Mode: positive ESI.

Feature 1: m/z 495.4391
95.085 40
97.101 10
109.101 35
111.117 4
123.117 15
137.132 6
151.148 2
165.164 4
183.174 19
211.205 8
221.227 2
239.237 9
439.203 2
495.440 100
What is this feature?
Ion formula C31H59O4+; adduct and structure open. Class: Glycerolipids. Eluted at 1558 s.

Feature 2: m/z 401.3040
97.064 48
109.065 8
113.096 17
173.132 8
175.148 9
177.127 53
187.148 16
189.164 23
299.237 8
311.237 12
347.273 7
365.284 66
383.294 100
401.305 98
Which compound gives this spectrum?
Likely formula C26H40O3 ([M+H]+, ion C26H41O3+). Class: Steroids and steroid derivatives. Eluted at 344 s.
Ranked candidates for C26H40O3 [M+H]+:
- 0.05 CCC(=O)CCC(C)C1CCC2C3C(O)CC4=CC(=O)CCC4(C)C3CCC12C
- 0.03 CC(CCC(C)C1CCC2C3CCC4=CC(=O)CCC4(C)C3CCC12C)C(=O)O
- 0.03 CCC(=O)CCC(C)C1CCC2C3CCC4=CC(=O)CCC4(C)C3(O)CCC12C
- 0.89 none of these

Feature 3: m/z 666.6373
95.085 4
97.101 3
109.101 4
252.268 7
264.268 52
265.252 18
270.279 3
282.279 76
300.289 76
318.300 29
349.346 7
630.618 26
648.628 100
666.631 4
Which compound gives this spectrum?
Likely formula C42H83NO4 ([M+H]+, ion C42H84NO4+). Eluted at 1435 s.

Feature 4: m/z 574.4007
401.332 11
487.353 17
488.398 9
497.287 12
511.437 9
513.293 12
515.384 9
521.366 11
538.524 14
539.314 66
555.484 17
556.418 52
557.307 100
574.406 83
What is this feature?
Unknown. Eluted at 363 s.

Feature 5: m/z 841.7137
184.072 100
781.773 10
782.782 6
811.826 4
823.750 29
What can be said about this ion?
SM 44:2;O2, C49H97N2O6P, [M+H]+; sphingomyelin by its class-specific fragments. Eluted at 1451 s.

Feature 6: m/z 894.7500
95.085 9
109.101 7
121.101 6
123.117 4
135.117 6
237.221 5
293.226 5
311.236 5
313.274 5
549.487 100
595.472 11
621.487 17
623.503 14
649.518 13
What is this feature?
triacylglycerol; TG 54:7; C57H96O6; [M+NH4]+. Eluted at 1617 s.

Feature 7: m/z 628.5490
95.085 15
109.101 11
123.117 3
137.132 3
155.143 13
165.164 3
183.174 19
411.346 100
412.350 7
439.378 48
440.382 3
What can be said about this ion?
Level 3: TG 34:0 | C37H70O6 | [M+NH4]+. Only the total of carbons and double bonds is known. Eluted at 1406 s.

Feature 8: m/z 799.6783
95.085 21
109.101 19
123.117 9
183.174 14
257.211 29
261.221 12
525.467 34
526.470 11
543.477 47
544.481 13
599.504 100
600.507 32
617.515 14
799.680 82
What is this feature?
Likely formula C51H90O6 ([M+H]+, ion C51H91O6+). Class: Glycerolipids. Eluted at 1573 s.

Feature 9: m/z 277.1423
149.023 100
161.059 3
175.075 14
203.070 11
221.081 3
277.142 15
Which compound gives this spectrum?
Assigned ions: 203.070 C12H11O3+, 175.075 C11H11O2+, 149.023 C8H5O3+. Likely formula C16H20O4 ([M+H]+, ion C16H21O4+). Eluted at 234 s.

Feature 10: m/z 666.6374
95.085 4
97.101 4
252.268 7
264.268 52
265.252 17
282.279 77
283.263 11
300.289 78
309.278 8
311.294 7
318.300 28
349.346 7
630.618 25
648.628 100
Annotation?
Likely formula C42H83NO4 ([M+H]+, ion C42H84NO4+). Class: Sphingolipids. Eluted at 1378 s.

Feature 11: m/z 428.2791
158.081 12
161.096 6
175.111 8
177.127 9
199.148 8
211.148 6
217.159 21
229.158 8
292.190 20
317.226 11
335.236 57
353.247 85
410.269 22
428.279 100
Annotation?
Fragment formulas: 353.247 C24H33O2+, 335.236 C24H31O+. Ion formula C26H38NO4+; adduct and structure open. Eluted at 173 s.

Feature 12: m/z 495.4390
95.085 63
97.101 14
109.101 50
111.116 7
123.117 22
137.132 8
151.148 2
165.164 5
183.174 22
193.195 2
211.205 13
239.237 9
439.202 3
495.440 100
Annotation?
Assigned ions: 109.101 C8H13+, 95.085 C7H11+. Ion formula C31H59O4+; adduct and structure open. Eluted at 1601 s.

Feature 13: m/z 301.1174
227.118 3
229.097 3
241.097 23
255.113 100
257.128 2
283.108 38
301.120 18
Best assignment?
Fragments: 283.108 C16H15N2O3+, 255.113 C15H15N2O2+. Likely formula C16H16N2O4 ([M+H]+, ion C16H17N2O4+). Eluted at 138 s.
Ranked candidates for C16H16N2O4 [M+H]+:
- 0.05 C=CC1=C(C)C(=CC2=C(C)C(=CCC(=O)O)C(=O)N2)NC1=O (in silico)
- 0.05 C=CC1=C(C)C(=O)NC1=CC1=C(C)C(=CCC(=O)O)C(=O)N1 (in silico)
- 0.90 none of these

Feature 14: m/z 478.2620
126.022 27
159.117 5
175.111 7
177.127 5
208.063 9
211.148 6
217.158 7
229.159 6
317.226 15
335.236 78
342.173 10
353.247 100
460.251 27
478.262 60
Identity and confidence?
Main product ions: 353.247 C24H33O2+, 335.236 C24H31O+. Likely formula C26H39NO5S ([M+H]+, ion C26H40NO5S+). Class: Steroids and steroid derivatives. Eluted at 172 s.
Ranked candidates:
- 0.17 CC(CCC(=O)NCCS(=O)(=O)O)C1CCC2C3C=CC4=CC(=O)CCC4(C)C3CCC12C as [M+H]+ (in silico)
- 0.06 CC(CCC(=O)NCCS(=O)(=O)O)C1CCC2C3C(O)CC4=CC(=O)CCC4(C)C3CCC12C as [M+H-H2O]+
- 0.77 none of these

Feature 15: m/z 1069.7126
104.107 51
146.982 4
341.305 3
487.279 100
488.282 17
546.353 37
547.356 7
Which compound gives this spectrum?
Ion formula C52H108N2NaO14P2+; adduct and structure open. Eluted at 549 s.

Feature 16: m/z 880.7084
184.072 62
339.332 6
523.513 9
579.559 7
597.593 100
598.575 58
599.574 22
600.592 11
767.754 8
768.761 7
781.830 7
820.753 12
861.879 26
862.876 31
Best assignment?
Lipid: PC O-44:4 (C52H98NO7P, [M+H]+). Only the total of carbons and double bonds is known. Eluted at 1493 s.

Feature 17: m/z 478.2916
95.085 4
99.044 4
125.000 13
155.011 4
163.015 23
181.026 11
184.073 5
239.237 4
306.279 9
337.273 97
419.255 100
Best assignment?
Ion formula C23H45NO7P+; adduct and structure open. Eluted at 433 s.

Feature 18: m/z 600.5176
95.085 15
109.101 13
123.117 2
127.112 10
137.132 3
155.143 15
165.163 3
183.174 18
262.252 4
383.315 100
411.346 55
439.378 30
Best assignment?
Lipid: TG 32:0 (C35H66O6, [M+NH4]+). Eluted at 1341 s.

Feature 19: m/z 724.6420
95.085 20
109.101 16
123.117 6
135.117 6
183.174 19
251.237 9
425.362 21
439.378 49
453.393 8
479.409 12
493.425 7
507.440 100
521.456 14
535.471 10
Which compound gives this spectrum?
Level 3: TG 41:1 | C44H82O6 | [M+NH4]+. Eluted at 1541 s.

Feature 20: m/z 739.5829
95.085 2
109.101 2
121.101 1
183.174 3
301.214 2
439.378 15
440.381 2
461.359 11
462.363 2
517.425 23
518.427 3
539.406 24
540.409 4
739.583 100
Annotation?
Main product ions: 539.406 C33H56NaO4+, 517.425 C33H57O4+, 461.359 C27H50NaO4+, 439.378 C27H51O4+. Likely formula C45H80O6 ([M+Na]+, ion C45H80NaO6+). Eluted at 1489 s.

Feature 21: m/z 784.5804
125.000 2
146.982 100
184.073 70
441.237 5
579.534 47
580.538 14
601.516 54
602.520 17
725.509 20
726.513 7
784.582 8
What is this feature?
Best ion formula, uncertain: C42H84NNaO8P+. Eluted at 1316 s.

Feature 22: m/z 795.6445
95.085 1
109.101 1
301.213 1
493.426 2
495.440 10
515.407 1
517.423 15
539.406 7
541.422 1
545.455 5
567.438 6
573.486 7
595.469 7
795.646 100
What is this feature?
Likely formula C49H88O6 ([M+Na]+, ion C49H88NaO6+). Class: Glycerolipids. Eluted at 1578 s.

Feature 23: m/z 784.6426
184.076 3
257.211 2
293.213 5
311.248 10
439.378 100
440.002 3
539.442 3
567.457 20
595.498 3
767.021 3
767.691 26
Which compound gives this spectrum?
Best ion formula, uncertain: C49H86NO6+. Eluted at 1500 s.

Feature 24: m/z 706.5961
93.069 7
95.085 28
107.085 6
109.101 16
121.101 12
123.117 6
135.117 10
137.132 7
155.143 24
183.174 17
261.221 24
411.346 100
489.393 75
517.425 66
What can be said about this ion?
Level 3: TG 40:3 | C43H76O6 | [M+NH4]+. Eluted at 1441 s.

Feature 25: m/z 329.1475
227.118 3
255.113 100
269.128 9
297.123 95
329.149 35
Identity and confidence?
Fragments: 297.123 C17H17N2O3+, 269.128 C16H17N2O2+, 255.113 C15H15N2O2+. Likely formula C18H20N2O4 ([M+H]+, ion C18H21N2O4+). Eluted at 189 s.
Ranked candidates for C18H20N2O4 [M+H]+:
- 0.07 C=CC1=C(C)C(=O)NC1=Cc1[nH]c(C=O)c(CCC(=O)OC)c1C
- 0.07 CCC1=C2CCc3c([nH]c(C=O)c3CCC(=O)OC)C=C2NC1=O
- 0.07 C=CC1=C(C)C(=Cc2[nH]c(C=O)c(CCC(=O)OC)c2C)NC1=O
- 0.79 none of these

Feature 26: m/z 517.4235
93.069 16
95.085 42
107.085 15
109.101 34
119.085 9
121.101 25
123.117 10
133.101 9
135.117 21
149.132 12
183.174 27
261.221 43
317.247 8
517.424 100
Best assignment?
Assigned ions: 261.221 C18H29O+, 95.085 C7H11+. Ion formula C33H57O4+; adduct and structure open. Possibly an in-source product of scan 20. Eluted at 1490 s.

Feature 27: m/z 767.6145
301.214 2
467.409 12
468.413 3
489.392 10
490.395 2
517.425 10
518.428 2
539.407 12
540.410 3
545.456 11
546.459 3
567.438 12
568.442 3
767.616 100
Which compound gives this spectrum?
Fragments: 567.438 C35H60NaO4+, 539.407 C33H56NaO4+, 467.409 C29H55O4+. Likely formula C47H84O6 ([M+Na]+, ion C47H84NaO6+). Class: Glycerolipids. Eluted at 1534 s.

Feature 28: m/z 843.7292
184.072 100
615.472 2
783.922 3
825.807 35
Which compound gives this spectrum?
Lipid: SM 44:1;O2 (C49H99N2O6P, [M+H]+). Eluted at 1508 s.

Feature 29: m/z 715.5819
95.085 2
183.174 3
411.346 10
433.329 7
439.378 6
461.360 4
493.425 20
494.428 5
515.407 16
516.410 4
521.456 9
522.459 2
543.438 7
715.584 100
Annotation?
Fragments: 515.407 C31H56NaO4+, 493.425 C31H57O4+. Likely formula C43H80O6 ([M+Na]+, ion C43H80NaO6+). Eluted at 1517 s.

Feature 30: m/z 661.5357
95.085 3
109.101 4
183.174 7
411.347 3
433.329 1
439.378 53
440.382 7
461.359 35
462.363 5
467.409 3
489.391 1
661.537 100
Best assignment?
Main product ions: 467.409 C29H55O4+, 461.359 C27H50NaO4+, 439.378 C27H51O4+, 183.174 C12H23O+, 109.101 C8H13+, 95.085 C7H11+. Best ion formula, uncertain: C39H74NaO6+. Eluted at 1463 s.

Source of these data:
Species: Homo sapiens
Acquired on: LTQ Velos ETD
Method: LC-MS/MS lipidomics positive mode
Material: blood plasma
Clinical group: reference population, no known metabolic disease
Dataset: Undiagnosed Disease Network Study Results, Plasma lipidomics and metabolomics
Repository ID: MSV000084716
